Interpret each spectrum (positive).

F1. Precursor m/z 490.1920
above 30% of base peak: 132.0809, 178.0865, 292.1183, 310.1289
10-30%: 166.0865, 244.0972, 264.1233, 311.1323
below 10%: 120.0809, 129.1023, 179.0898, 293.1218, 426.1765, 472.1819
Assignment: Ion C21H32NO12+, likely [M+H]+ of C21H31NO12; structure open. Estimated probability 0.98. Eluted at 0.6 min.
Fragment ions: 132.0809 C9H10N+ | 166.0865 C9H12NO2+ | 178.0865 C10H12NO2+ | 244.0972 C14H14NO3+ | 264.1233 C14H18NO4+ | 292.1183 C15H18NO5+ (C6H14O7 lost) | 310.1289 C15H20NO6+ (C6H12O6 lost) | 426.1765 C20H28NO9+ (CH2O2 + H2O lost) | 472.1819 C21H30NO11+ (H2O lost)
Chance of each structure for C21H31NO12 [M+H]+: O=C(O)C(Cc1ccccc1)NCC1(O)OCC(O)C(OC2OC(CO)C(O)C(O)C2O)C1O (24%) | O=C(O)C(Cc1ccccc1)NCC1(O)OC(CO)C(OC2OC(CO)C(O)C(O)C2O)C1O (in silico) (6%) | something else (70%)

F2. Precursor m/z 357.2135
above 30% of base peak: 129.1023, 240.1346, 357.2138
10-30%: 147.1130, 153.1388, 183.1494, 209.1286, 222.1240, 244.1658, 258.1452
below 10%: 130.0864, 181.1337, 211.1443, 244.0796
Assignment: Ion C16H29N4O5+, likely [M+H]+ of C16H28N4O5; structure open. Estimated probability 0.72. Eluted at 0.6 min.
Fragment ions: 130.0864 C6H12NO2+ | 147.1130 C6H15N2O2+ | 153.1388 C9H17N2+ | 181.1337 C10H17N2O+ (C6H12N2O4 lost) | 183.1494 C10H19N2O+ (C6H10N2O4 lost) | 209.1286 C11H17N2O2+ (C5H12N2O3 lost) | 211.1443 C11H19N2O2+ (C5H10N2O3 lost) | 222.1240 C11H16N3O2+ (C5H13NO3 lost) | 240.1346 C11H18N3O3+ (C5H11NO2 lost) | 244.1658 C11H22N3O3+ (C5H7NO2 lost) | 258.1452 C11H20N3O4+ (C5H9NO lost) | 357.2138 C16H29N4O5+ (precursor)

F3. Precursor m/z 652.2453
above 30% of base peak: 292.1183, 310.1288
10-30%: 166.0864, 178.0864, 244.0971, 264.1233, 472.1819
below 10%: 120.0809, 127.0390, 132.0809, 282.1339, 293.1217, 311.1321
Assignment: Ion formula C27H42NO17+; adduct and structure open. Estimated probability 1.00. Eluted at 0.6 min.
Fragment ions: 127.0390 C6H7O3+ | 132.0809 C9H10N+ | 166.0864 C9H12NO2+ | 178.0864 C10H12NO2+ | 244.0971 C14H14NO3+ | 264.1233 C14H18NO4+ | 292.1183 C15H18NO5+ | 310.1288 C15H20NO6+ | 472.1819 C21H30NO11+ (C6H12O6 lost)

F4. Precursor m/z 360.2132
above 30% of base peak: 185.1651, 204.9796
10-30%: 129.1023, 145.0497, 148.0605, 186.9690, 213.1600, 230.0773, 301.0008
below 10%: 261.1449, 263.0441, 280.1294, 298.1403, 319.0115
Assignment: Ion C16H30N3O6+, likely [M+H]+ of C16H29N3O6; structure open. Estimated probability 0.99. Eluted at 0.6 min.
Fragment ions: 145.0497 C6H9O4+ | 148.0605 C5H10NO4+ | 185.1651 C10H21N2O+ (C6H9NO5 lost) | 213.1600 C11H21N2O2+ (C5H9NO4 lost) | 230.0773 C8H12N3O5+ (C8H18O lost) | 261.1449 C11H21N2O5+ (C5H9NO lost) | 280.1294 C13H18N3O4+ (C3H12O2 lost) | 298.1403 C13H20N3O5+ (C3H10O lost)

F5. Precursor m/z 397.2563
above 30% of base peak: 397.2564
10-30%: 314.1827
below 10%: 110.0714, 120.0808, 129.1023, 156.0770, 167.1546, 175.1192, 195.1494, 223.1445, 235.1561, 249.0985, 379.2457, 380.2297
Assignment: Ion C18H33N6O4+, likely [M+H]+ of C18H32N6O4; structure open. Estimated probability 0.70. Eluted at 0.6 min.
Fragment ions: 110.0714 C5H8N3+ | 156.0770 C6H10N3O2+ | 167.1546 C10H19N2+ | 175.1192 C6H15N4O2+ | 195.1494 C11H19N2O+ | 223.1445 C12H19N2O2+ (C6H14N4O2 lost) | 235.1561 C12H19N4O+ (C6H14N2O3 lost) | 314.1827 C13H24N5O4+ (C5H9N lost) | 379.2457 C18H31N6O3+ (H2O lost) | 380.2297 C18H30N5O4+ (NH3 lost) | 397.2564 C18H33N6O4+ (precursor)

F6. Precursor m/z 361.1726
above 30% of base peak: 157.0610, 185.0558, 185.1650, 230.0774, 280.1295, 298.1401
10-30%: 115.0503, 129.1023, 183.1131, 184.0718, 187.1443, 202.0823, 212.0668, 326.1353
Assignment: Ion C14H25N4O7+, likely [M+H]+ of C14H24N4O7; structure open. Estimated probability 0.98. Eluted at 0.7 min.
Fragment ions: 115.0503 C4H7N2O2+ | 157.0610 C6H9N2O3+ | 183.1131 C9H15N2O2+ (C5H10N2O5 lost) | 184.0718 C7H10N3O3+ (C7H15NO4 lost) | 185.0558 C7H9N2O4+ (C7H16N2O3 lost) | 185.1650 C10H21N2O+ (C4H4N2O6 lost) | 187.1443 C9H19N2O2+ (C5H6N2O5 lost) | 202.0823 C7H12N3O4+ (C7H13NO3 lost) | 212.0668 C8H10N3O4+ (C6H15NO3 lost) | 230.0774 C8H12N3O5+ (C6H13NO2 lost) | 280.1295 C13H18N3O4+ (CH7NO3 lost) | 298.1401 C13H20N3O5+ (CH5NO2 lost) | 326.1353 C14H20N3O6+ (H2O + NH3 lost)

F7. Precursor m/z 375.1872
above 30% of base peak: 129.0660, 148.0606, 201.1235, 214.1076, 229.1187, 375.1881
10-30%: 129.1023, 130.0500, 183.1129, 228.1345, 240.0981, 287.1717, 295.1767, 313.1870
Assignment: Ion C15H27N4O7+, likely [M+H]+ of C15H26N4O7; structure open. Estimated probability 0.94. Eluted at 0.7 min.
Fragment ions: 129.0660 C5H9N2O2+ | 130.0500 C5H8NO3+ | 148.0606 C5H10NO4+ | 183.1129 C9H15N2O2+ (C6H12N2O5 lost) | 201.1235 C9H17N2O3+ (C6H10N2O4 lost) | 214.1076 C10H16NO4+ (C5H11N3O3 lost) | 228.1345 C10H18N3O3+ (C5H9NO4 lost) | 229.1187 C10H17N2O4+ (C5H10N2O3 lost) | 240.0981 C10H14N3O4+ (C5H13NO3 lost) | 287.1717 C12H23N4O4+ (C3H4O3 lost) | 295.1767 C14H23N4O3+ (CH4O4 lost) | 313.1870 C14H25N4O4+ (CH2O3 lost) | 375.1881 C15H27N4O7+ (precursor)

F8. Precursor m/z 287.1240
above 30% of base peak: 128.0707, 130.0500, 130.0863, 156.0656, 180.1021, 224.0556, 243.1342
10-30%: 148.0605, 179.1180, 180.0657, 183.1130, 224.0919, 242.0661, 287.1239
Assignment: Ion formula C12H19N2O6+; adduct and structure open. Estimated probability 0.99. Eluted at 0.7 min.
Fragment ions: 128.0707 C6H10NO2+ (C6H9NO4 lost) | 130.0500 C5H8NO3+ (C7H11NO3 lost) | 130.0863 C6H12NO2+ (C6H7NO4 lost) | 148.0605 C5H10NO4+ (C7H9NO2 lost) | 156.0656 C7H10NO3+ (C5H9NO3 lost) | 179.1180 C10H15N2O+ (C2H4O5 lost) | 180.0657 C9H10NO3+ (C3H9NO3 lost) | 180.1021 C10H14NO2+ (C2H5NO4 lost) | 183.1130 C9H15N2O2+ (C3H4O4 lost) | 224.0556 C10H10NO5+ (C2H9NO lost) | 224.0919 C11H14NO4+ (CH5NO2 lost) | 242.0661 C10H12NO6+ (C2H7N lost) | 243.1342 C11H19N2O4+ (CO2 lost) | 287.1239 C12H19N2O6+ (precursor)

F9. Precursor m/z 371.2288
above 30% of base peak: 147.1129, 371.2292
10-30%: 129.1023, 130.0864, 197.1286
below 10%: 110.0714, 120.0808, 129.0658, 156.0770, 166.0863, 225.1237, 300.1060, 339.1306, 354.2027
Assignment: Ion C17H31N4O5+, likely [M+H]+ of C17H30N4O5; structure open. Estimated probability 0.95. Eluted at 0.7 min.
Fragment ions: 110.0714 C5H8N3+ | 129.0658 C5H9N2O2+ | 130.0864 C6H12NO2+ | 147.1129 C6H15N2O2+ | 156.0770 C6H10N3O2+ | 166.0863 C9H12NO2+ | 197.1286 C10H17N2O2+ (C7H14N2O3 lost) | 225.1237 C11H17N2O3+ (C6H14N2O2 lost) | 354.2027 C17H28N3O5+ (NH3 lost) | 371.2292 C17H31N4O5+ (precursor)
Chance of each structure for C17H30N4O5 [M+H]+: Pyroglutamylisoleucyllysine, CCC(C)C(NC(=O)C1CCC(=O)N1)C(=O)NC(CCCCN)C(=O)O (24%) | PyroGlu-Leu-Lys, CC(C)CC(NC(=O)C1CCC(=O)N1)C(=O)NC(CCCCN)C(=O)O (18%) | something else (58%)

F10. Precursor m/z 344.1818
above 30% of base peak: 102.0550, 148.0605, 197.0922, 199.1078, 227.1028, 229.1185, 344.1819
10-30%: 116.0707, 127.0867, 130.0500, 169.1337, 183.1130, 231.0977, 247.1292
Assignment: Ion C15H26N3O6+, likely [M+H]+ of C15H25N3O6; structure open. Estimated probability 0.98. Eluted at 0.7 min.
Fragment ions: 102.0550 C4H8NO2+ | 116.0707 C5H10NO2+ | 127.0867 C6H11N2O+ | 130.0500 C5H8NO3+ | 148.0605 C5H10NO4+ (C10H16N2O2 lost) | 169.1337 C9H17N2O+ (C6H9NO5 lost) | 183.1130 C9H15N2O2+ (C6H11NO4 lost) | 197.0922 C9H13N2O3+ (C6H13NO3 lost) | 199.1078 C9H15N2O3+ (C6H11NO3 lost) | 227.1028 C10H15N2O4+ (C5H11NO2 lost) | 229.1185 C10H17N2O4+ (C5H9NO2 lost) | 231.0977 C9H15N2O5+ (C6H11NO lost) | 247.1292 C10H19N2O5+ (C5H7NO lost) | 344.1819 C15H26N3O6+ (precursor)
Chance of each structure for C15H25N3O6 [M+H]+: Pro-Glu-Val, CC(C)C(NC(=O)C(CCC(=O)O)NC(=O)C1CCCN1)C(=O)O (43%) | something else (57%)

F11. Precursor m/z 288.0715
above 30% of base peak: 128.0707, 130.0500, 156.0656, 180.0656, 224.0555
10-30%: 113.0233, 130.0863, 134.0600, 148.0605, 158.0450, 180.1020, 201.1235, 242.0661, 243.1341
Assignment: Ion formula C11H14NO8+; adduct and structure open. Estimated probability 1.00. Eluted at 0.7 min.
Fragment ions: 113.0233 C5H5O3+ (C6H9NO5 lost) | 128.0707 C6H10NO2+ (C5H4O6 lost) | 130.0500 C5H8NO3+ (C6H6O5 lost) | 134.0600 C8H8NO+ (C3H6O7 lost) | 148.0605 C5H10NO4+ (C6H4O4 lost) | 156.0656 C7H10NO3+ (C4H4O5 lost) | 158.0450 C6H8NO4+ (C5H6O4 lost) | 180.0656 C9H10NO3+ (C2H4O5 lost) | 224.0555 C10H10NO5+ (CH2O2 + H2O lost) | 242.0661 C10H12NO6+ (CH2O2 lost)

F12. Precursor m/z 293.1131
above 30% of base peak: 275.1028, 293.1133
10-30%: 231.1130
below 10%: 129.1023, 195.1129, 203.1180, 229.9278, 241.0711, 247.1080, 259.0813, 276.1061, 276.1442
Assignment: Ion C14H17N2O5+, likely [M+H]+ of C14H16N2O5; structure open. Estimated probability 0.72. Eluted at 0.8 min.
Fragment ions: 195.1129 C10H15N2O2+ (C4H2O3 lost) | 203.1180 C12H15N2O+ (C2H2O4 lost) | 231.1130 C13H15N2O2+ (CH2O3 lost) | 247.1080 C13H15N2O3+ (CH2O2 lost) | 275.1028 C14H15N2O4+ (H2O lost) | 293.1133 C14H17N2O5+ (precursor)

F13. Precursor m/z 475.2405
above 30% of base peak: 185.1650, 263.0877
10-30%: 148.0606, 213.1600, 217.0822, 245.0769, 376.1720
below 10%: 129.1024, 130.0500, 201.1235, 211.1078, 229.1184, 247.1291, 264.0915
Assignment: Ion C20H35N4O9+, likely [M+H]+ of C20H34N4O9; structure open. Estimated probability 1.00. Eluted at 0.8 min.
Fragment ions: 130.0500 C5H8NO3+ | 148.0606 C5H10NO4+ | 185.1650 C10H21N2O+ | 201.1235 C9H17N2O3+ | 211.1078 C10H15N2O3+ | 213.1600 C11H21N2O2+ | 217.0822 C8H13N2O5+ | 229.1184 C10H17N2O4+ | 245.0769 C9H13N2O6+ | 247.1291 C10H19N2O5+ | 263.0877 C9H15N2O7+ | 376.1720 C15H26N3O8+ (C5H9NO lost)

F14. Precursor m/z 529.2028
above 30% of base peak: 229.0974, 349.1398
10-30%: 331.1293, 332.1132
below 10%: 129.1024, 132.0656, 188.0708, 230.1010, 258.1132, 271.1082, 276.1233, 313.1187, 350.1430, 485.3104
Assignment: Ion C23H33N2O12+, likely [M+H]+ of C23H32N2O12; structure open. Estimated probability 0.95. Eluted at 0.8 min.
Fragment ions: 132.0656 C5H10NO3+ | 188.0708 C11H10NO2+ | 229.0974 C13H13N2O2+ | 258.1132 C15H16NO3+ | 271.1082 C15H15N2O3+ | 276.1233 C15H18NO4+ | 331.1293 C17H19N2O5+ (C6H14O7 lost) | 332.1132 C17H18NO6+ (C6H15NO6 lost) | 349.1398 C17H21N2O6+ (C6H12O6 lost)

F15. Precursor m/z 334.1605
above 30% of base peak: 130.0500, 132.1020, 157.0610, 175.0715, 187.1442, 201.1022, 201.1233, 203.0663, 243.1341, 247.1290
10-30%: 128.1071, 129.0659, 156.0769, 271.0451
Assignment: Ion C13H24N3O7+, likely [M+H]+ of C13H23N3O7; structure open. Estimated probability 0.97. Eluted at 0.8 min.
Fragment ions: 128.1071 C7H14NO+ | 129.0659 C5H9N2O2+ | 130.0500 C5H8NO3+ | 132.1020 C6H14NO2+ | 156.0769 C6H10N3O2+ (C7H14O5 lost) | 157.0610 C6H9N2O3+ (C7H15NO4 lost) | 175.0715 C6H11N2O4+ (C7H13NO3 lost) | 187.1442 C9H19N2O2+ (C4H5NO5 lost) | 201.1022 C12H13N2O+ (CH11NO6 lost) | 201.1233 C9H17N2O3+ (C4H7NO4 lost) | 203.0663 C7H11N2O5+ (C6H13NO2 lost) | 243.1341 C11H19N2O4+ (C2H5NO3 lost) | 247.1290 C10H19N2O5+ (C3H5NO2 lost)

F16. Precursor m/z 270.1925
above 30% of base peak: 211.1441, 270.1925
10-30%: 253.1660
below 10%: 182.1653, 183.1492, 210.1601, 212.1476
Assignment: Ion C12H24N5O2+, likely [M+H]+ of C12H23N5O2; structure open. Estimated probability 0.99. Eluted at 0.9 min.
Fragment ions: 183.1492 C10H19N2O+ (C2H5N3O lost) | 210.1601 C11H20N3O+ (CH4N2O lost) | 211.1441 C11H19N2O2+ (CH5N3 lost) | 253.1660 C12H21N4O2+ (NH3 lost) | 270.1925 C12H24N5O2+ (precursor)
Chance of each structure for C12H23N5O2 [M+H]+: cyclo(L-Leu-Arg), CC(C)CC1NC(=O)C(CCCNC(=N)N)NC1=O (42%) | CCC(C)C1NC(=O)C(CCCNC(=N)N)NC1=O (in silico) (4%) | something else (54%)

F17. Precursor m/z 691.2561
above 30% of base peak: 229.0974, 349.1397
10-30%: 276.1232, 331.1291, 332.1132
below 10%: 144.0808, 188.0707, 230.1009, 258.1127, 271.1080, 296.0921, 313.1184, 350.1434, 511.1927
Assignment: Ion C29H43N2O17+, likely [M+H]+ of C29H42N2O17; structure open. Estimated probability 0.93. Eluted at 0.9 min.
Fragment ions: 144.0808 C10H10N+ | 188.0707 C11H10NO2+ | 229.0974 C13H13N2O2+ | 258.1127 C15H16NO3+ | 271.1080 C15H15N2O3+ | 276.1232 C15H18NO4+ | 296.0921 C17H14NO4+ | 313.1184 C17H17N2O4+ | 331.1291 C17H19N2O5+ | 332.1132 C17H18NO6+ | 349.1397 C17H21N2O6+ | 511.1927 C23H31N2O11+ (C6H12O6 lost)

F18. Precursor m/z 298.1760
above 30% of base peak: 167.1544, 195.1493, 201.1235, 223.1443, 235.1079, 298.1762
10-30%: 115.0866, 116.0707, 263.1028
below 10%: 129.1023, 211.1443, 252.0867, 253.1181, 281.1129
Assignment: Tentative composition C14H24N3O4+. Estimated probability 0.52. Eluted at 0.9 min.
Fragment ions: 115.0866 C5H11N2O+ (C9H13NO3 lost) | 116.0707 C5H10NO2+ (C9H14N2O2 lost) | 167.1544 C10H19N2+ (C4H5NO4 lost) | 195.1493 C11H19N2O+ (C3H5NO3 lost) | 201.1235 C9H17N2O3+ (C5H7NO lost) | 211.1443 C11H19N2O2+ (C3H5NO2 lost) | 223.1443 C12H19N2O2+ (C2H5NO2 lost) | 235.1079 C12H15N2O3+ (C2H9NO lost) | 253.1181 C12H17N2O4+ (C2H7N lost) | 298.1762 C14H24N3O4+ (precursor)

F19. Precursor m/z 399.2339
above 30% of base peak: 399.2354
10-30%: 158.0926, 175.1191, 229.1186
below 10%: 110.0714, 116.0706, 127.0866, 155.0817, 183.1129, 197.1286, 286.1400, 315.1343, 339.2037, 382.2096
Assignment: Ion C17H31N6O5+, likely [M+H]+ of C17H30N6O5; structure open. Estimated probability 0.91. Eluted at 1.0 min.
Fragment ions: 110.0714 C5H8N3+ | 116.0706 C5H10NO2+ | 127.0866 C6H11N2O+ | 155.0817 C7H11N2O2+ | 158.0926 C6H12N3O2+ | 175.1191 C6H15N4O2+ | 183.1129 C9H15N2O2+ | 197.1286 C10H17N2O2+ | 229.1186 C10H17N2O4+ (C7H14N4O lost) | 286.1400 C12H20N3O5+ (C5H11N3 lost) | 339.2037 C16H27N4O4+ (CH4N2O lost) | 382.2096 C17H28N5O5+ (NH3 lost) | 399.2354 C17H31N6O5+ (precursor)

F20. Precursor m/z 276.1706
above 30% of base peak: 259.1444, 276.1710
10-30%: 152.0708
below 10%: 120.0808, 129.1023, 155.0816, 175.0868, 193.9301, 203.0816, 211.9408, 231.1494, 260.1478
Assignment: Ion C15H22N3O2+, likely [M+H]+ of C15H21N3O2; structure open. Estimated probability 0.70. Eluted at 1.0 min.
Fragment ions: 152.0708 C8H10NO2+ (C7H12N2 lost) | 175.0868 C10H11N2O+ (C5H11NO lost) | 203.0816 C11H11N2O2+ (C4H11N lost) | 231.1494 C14H19N2O+ (CH3NO lost) | 259.1444 C15H19N2O2+ (NH3 lost) | 276.1710 C15H22N3O2+ (precursor)
Chance of each structure for C15H21N3O2 [M+H]+: 3-(4-aminobutyl)-6-benzylpiperazine-2,5-dione, NCCCCC1NC(=O)C(Cc2ccccc2)NC1=O (39%) | something else (61%)

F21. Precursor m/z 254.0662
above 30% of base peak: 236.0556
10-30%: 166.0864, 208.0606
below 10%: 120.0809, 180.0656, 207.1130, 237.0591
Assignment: Ion C11H12NO6+, likely [M+H]+ of C11H11NO6; structure open. Estimated probability 0.89. Eluted at 1.0 min.
Fragment ions: 166.0864 C9H12NO2+ (C2O4 lost) | 180.0656 C9H10NO3+ (C2H2O3 lost) | 208.0606 C10H10NO4+ (CH2O2 lost) | 236.0556 C11H10NO5+ (H2O lost)

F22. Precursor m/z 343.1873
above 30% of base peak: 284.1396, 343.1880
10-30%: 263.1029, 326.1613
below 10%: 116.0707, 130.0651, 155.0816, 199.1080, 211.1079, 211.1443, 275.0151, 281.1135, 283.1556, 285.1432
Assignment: Ion C17H23N6O2+, likely [M+H]+ of C17H22N6O2; structure open. Estimated probability 0.96. Eluted at 1.1 min.
Fragment ions: 116.0707 C5H10NO2+ | 130.0651 C9H8N+ | 155.0816 C7H11N2O2+ (C10H12N4 lost) | 211.1443 C11H19N2O2+ (C6H4N4 lost) | 283.1556 C16H19N4O+ (CH4N2O lost) | 284.1396 C16H18N3O2+ (CH5N3 lost) | 326.1613 C17H20N5O2+ (NH3 lost) | 343.1880 C17H23N6O2+ (precursor)

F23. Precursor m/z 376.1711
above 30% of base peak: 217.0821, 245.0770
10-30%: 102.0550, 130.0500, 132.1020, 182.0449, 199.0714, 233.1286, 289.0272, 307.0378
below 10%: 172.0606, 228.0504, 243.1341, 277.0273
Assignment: Ion C15H26N3O8+, likely [M+H]+ of C15H25N3O8; structure open. Estimated probability 0.98. Eluted at 1.2 min.
Fragment ions: 102.0550 C4H8NO2+ | 130.0500 C5H8NO3+ | 132.1020 C6H14NO2+ | 172.0606 C7H10NO4+ | 182.0449 C8H8NO4+ (C7H18N2O4 lost) | 199.0714 C8H11N2O4+ (C7H15NO4 lost) | 217.0821 C8H13N2O5+ (C7H13NO3 lost) | 228.0504 C9H10NO6+ (C6H16N2O2 lost) | 233.1286 C13H17N2O2+ (C2H9NO6 lost) | 243.1341 C11H19N2O4+ (C4H7NO4 lost) | 245.0770 C9H13N2O6+ (C6H13NO2 lost)

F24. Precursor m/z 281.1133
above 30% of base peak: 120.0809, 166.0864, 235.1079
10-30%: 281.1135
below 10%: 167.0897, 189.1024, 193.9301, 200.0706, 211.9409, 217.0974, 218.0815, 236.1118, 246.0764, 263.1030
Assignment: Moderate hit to Asp-Phe, NC(CC(=O)O)C(=O)NC(Cc1ccccc1)C(=O)O; C13H16N2O5 as [M+H]+. The formula is firmer than the structure. Eluted at 1.4 min.
Fragment ions: 166.0864 C9H12NO2+ (C4H5NO3 lost) | 189.1024 C11H13N2O+ (C2H4O4 lost) | 200.0706 C12H10NO2+ (CH7NO3 lost) | 217.0974 C12H13N2O2+ (CH2O2 + H2O lost) | 218.0815 C12H12NO3+ (CH5NO2 lost) | 235.1079 C12H15N2O3+ (CH2O2 lost) | 246.0764 C13H12NO4+ (H2O + NH3 lost) | 263.1030 C13H15N2O4+ (H2O lost) | 281.1135 C13H17N2O5+ (precursor)

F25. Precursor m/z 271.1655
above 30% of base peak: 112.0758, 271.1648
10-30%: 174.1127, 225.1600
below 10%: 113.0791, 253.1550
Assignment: Ion C13H23N2O4+, likely [M+H]+ of C13H22N2O4; structure open. Estimated probability 0.98. Eluted at 1.5 min.
Fragment ions: 112.0758 C6H10NO+ (C7H13NO3 lost) | 174.1127 C8H16NO3+ (C5H7NO lost) | 225.1600 C12H21N2O2+ (CH2O2 lost) | 253.1550 C13H21N2O3+ (H2O lost) | 271.1648 C13H23N2O4+ (precursor)

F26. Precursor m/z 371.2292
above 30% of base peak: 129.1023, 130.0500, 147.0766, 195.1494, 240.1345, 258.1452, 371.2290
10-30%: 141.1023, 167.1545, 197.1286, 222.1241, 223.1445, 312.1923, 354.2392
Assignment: Ion formula C17H31N4O5+; adduct and structure open. Estimated probability 1.00. Eluted at 1.5 min.
Fragment ions: 130.0500 C5H8NO3+ | 141.1023 C7H13N2O+ | 147.0766 C5H11N2O3+ | 167.1545 C10H19N2+ | 195.1494 C11H19N2O+ (C6H12N2O4 lost) | 197.1286 C10H17N2O2+ (C7H14N2O3 lost) | 222.1241 C11H16N3O2+ (C6H15NO3 lost) | 223.1445 C12H19N2O2+ (C5H12N2O3 lost) | 240.1345 C11H18N3O3+ (C6H13NO2 lost) | 258.1452 C11H20N3O4+ (C6H11NO lost) | 312.1923 C15H26N3O4+ (C2H5NO lost) | 371.2290 C17H31N4O5+ (precursor)

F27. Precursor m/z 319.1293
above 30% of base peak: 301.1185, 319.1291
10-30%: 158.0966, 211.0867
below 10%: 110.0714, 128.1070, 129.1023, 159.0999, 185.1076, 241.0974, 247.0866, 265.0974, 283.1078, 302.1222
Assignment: Tentative composition C16H19N2O5+. Estimated probability 0.65. Eluted at 1.5 min.
Fragment ions: 128.1070 C7H14NO+ (C9H5NO4 lost) | 158.0966 C11H12N+ (C5H7NO5 lost) | 185.1076 C12H13N2+ (C4H6O5 lost) | 211.0867 C13H11N2O+ (C3H8O4 lost) | 241.0974 C14H13N2O2+ (C2H6O3 lost) | 247.0866 C16H11N2O+ (H8O4 lost) | 265.0974 C16H13N2O2+ (3 H2O lost) | 283.1078 C16H15N2O3+ (2 H2O lost) | 301.1185 C16H17N2O4+ (H2O lost) | 319.1291 C16H19N2O5+ (precursor)

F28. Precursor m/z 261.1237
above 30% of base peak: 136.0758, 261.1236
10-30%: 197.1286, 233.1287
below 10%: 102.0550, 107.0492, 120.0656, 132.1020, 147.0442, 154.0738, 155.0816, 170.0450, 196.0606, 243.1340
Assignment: cyclo(tyrosyl-prolyl), O=C1NC(Cc2ccc(O)cc2)C(=O)N2CCCC12 or a close isomer (C14H16N2O3, [M+H]+). Estimated probability 0.95. Eluted at 1.5 min.
Fragment ions: 102.0550 C4H8NO2+ (C10H9NO lost) | 107.0492 C7H7O+ (C7H10N2O2 lost) | 136.0758 C8H10NO+ (C6H7NO2 lost) | 147.0442 C9H7O2+ (C5H10N2O lost) | 155.0816 C7H11N2O2+ (C7H6O lost) | 233.1287 C13H17N2O2+ (CO lost) | 261.1236 C14H17N2O3+ (precursor)

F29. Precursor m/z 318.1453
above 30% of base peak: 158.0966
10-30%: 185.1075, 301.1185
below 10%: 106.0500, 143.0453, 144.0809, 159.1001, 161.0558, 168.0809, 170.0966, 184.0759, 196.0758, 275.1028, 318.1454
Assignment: Ion C16H20N3O4+, likely [M+H]+ of C16H19N3O4; structure open. Estimated probability 1.00. Eluted at 1.6 min.
Fragment ions: 106.0500 C3H8NO3+ | 143.0453 C5H7N2O3+ (C11H13NO lost) | 144.0809 C10H10N+ (C6H10N2O4 lost) | 158.0966 C11H12N+ (C5H8N2O4 lost) | 161.0558 C5H9N2O4+ (C11H11N lost) | 168.0809 C12H10N+ (C4H10N2O4 lost) | 170.0966 C12H12N+ (C4H8N2O4 lost) | 184.0759 C12H10NO+ (C4H10N2O3 lost) | 185.1075 C12H13N2+ (C4H7NO4 lost) | 196.0758 C13H10NO+ (C3H10N2O3 lost) | 275.1028 C14H15N2O4+ (C2H5N lost) | 301.1185 C16H17N2O4+ (NH3 lost) | 318.1454 C16H20N3O4+ (precursor)
Chance of each structure for C16H19N3O4 [M+H]+: CC1NC(C(=O)NC(CO)C(=O)O)Cc2c1[nH]c1ccccc21 (in silico) (14%) | something else (86%)

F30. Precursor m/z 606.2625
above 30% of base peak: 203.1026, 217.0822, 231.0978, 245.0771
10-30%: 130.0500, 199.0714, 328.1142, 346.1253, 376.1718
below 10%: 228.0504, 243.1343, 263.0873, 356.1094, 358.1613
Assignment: Ion C24H40N5O13+, likely [M+H]+ of C24H39N5O13; structure open. Estimated probability 0.96. Eluted at 1.6 min.
Fragment ions: 130.0500 C5H8NO3+ | 199.0714 C8H11N2O4+ | 203.1026 C8H15N2O4+ | 217.0822 C8H13N2O5+ | 228.0504 C9H10NO6+ | 231.0978 C9H15N2O5+ | 243.1343 C11H19N2O4+ | 245.0771 C9H13N2O6+ | 263.0873 C9H15N2O7+ | 328.1142 C13H18N3O7+ | 346.1253 C13H20N3O8+ | 356.1094 C14H18N3O8+ | 358.1613 C15H24N3O7+ | 376.1718 C15H26N3O8+

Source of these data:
Organism: Kitasatospora sp. OK780
MS platform: Q Exactive
Sample: material: culture supernatant; medium: R2A; method: C18 reverse phase, positive mode, Q Exactive; strain: Kitasatospora sp. OK780; extract: methanol-water (1:1)
Title: Populus trees 153 microbial isolates
